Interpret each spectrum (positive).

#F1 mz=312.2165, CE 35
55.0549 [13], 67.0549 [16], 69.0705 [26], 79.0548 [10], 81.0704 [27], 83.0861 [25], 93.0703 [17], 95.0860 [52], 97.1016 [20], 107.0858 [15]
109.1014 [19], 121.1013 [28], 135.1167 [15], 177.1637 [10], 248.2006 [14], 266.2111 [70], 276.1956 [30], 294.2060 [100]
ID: Ion formula C17H30NO4+; adduct and structure open. Estimated probability 0.98.
Peak formulas, by exact mass: 294.2060 C17H28NO3+ (H2O lost) | 276.1956 C17H26NO2+ (2 H2O lost) | 266.2111 C16H28NO2+ (CH2O2 lost) | 248.2006 C16H26NO+ (CH2O2 + H2O lost) | 177.1637 C13H21+ | 135.1167 C10H15+ | 121.1013 C9H13+ | 109.1014 C8H13+ | 107.0858 C8H11+ | 97.1016 C7H13+ | 95.0860 C7H11+ | 93.0703 C7H9+ | 83.0861 C6H11+ | 81.0704 C6H9+ | 79.0548 C6H7+ | 69.0705 C5H9+ | 67.0549 C5H7+ | 55.0549 C4H7+

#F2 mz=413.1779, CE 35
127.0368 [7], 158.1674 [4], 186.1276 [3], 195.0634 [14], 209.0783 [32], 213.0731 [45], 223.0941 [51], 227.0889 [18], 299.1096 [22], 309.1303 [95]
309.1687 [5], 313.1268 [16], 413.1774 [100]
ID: Likely formula C18H30O9 ([M+Na]+, ion C18H30NaO9+). Estimated probability 0.99.
Possible structures for C18H30O9 [M+Na]+ (probability): CCOC(=O)CC(C)OC(=O)CC(C)OC(=O)CC(C)OC(=O)CC(C)O (in silico) (19%) | other (81%)
Peak formulas, by exact mass: 413.1774 precursor | 313.1268 C13H22NaO7+ | 309.1303 C14H22NaO6+ | 299.1096 C12H20NaO7+ | 227.0889 C9H16NaO5+ | 223.0941 C10H16NaO4+ | 213.0731 C8H14NaO5+ | 209.0783 C9H14NaO4+ | 195.0634 C8H12NaO4+ | 127.0368 C4H8NaO3+

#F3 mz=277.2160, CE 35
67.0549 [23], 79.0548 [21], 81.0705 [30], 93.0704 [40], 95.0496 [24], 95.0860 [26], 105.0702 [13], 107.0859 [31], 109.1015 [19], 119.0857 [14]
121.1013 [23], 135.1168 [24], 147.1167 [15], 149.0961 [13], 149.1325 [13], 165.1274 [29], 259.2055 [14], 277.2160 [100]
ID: Ion formula C18H29O2+; adduct and structure open. Estimated probability 1.00.
Peak formulas, by exact mass: 277.2160 precursor | 259.2055 C18H27O+ (H2O lost) | 165.1274 C11H17O+ | 149.1325 C11H17+ | 149.0961 C10H13O+ | 147.1167 C11H15+ | 135.1168 C10H15+ | 121.1013 C9H13+ | 119.0857 C9H11+ | 109.1015 C8H13+ | 107.0859 C8H11+ | 105.0702 C8H9+ | 95.0860 C7H11+ | 95.0496 C6H7O+ | 93.0704 C7H9+ | 81.0705 C6H9+ | 79.0548 C6H7+ | 67.0549 C5H7+

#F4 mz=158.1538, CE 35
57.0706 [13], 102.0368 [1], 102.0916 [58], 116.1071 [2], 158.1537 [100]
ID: Likely formula C9H19NO ([M+H]+, ion C9H20NO+). Estimated probability 0.98.
Peak formulas, by exact mass: 158.1537 precursor | 102.0916 C5H12NO+ (C4H8 lost) | 57.0706 C4H9+

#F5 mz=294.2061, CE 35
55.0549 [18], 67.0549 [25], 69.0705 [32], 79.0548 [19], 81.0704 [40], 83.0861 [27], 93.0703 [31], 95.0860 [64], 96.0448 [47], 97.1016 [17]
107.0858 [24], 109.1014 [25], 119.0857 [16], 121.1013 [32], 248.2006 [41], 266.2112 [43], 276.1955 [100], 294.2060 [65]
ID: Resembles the [M+H-2H2O]+ spectrum of FA 18:2;O3 (m/z 293.2111); the precursor differs by +N -CH. That gives C17H28NO3+. Treat the relationship as a lead only. Possibly an in-source product of F1.
Peak formulas, by exact mass: 294.2060 precursor | 276.1955 C17H26NO2+ (H2O lost) | 248.2006 C16H26NO+ (CH2O2 lost) | 121.1013 C9H13+ | 119.0857 C9H11+ | 109.1014 C8H13+ | 107.0858 C8H11+ | 97.1016 C7H13+ | 96.0448 C5H6NO+ | 95.0860 C7H11+ | 93.0703 C7H9+ | 83.0861 C6H11+ | 81.0704 C6H9+ | 79.0548 C6H7+ | 69.0705 C5H9+ | 67.0549 C5H7+ | 55.0549 C4H7+
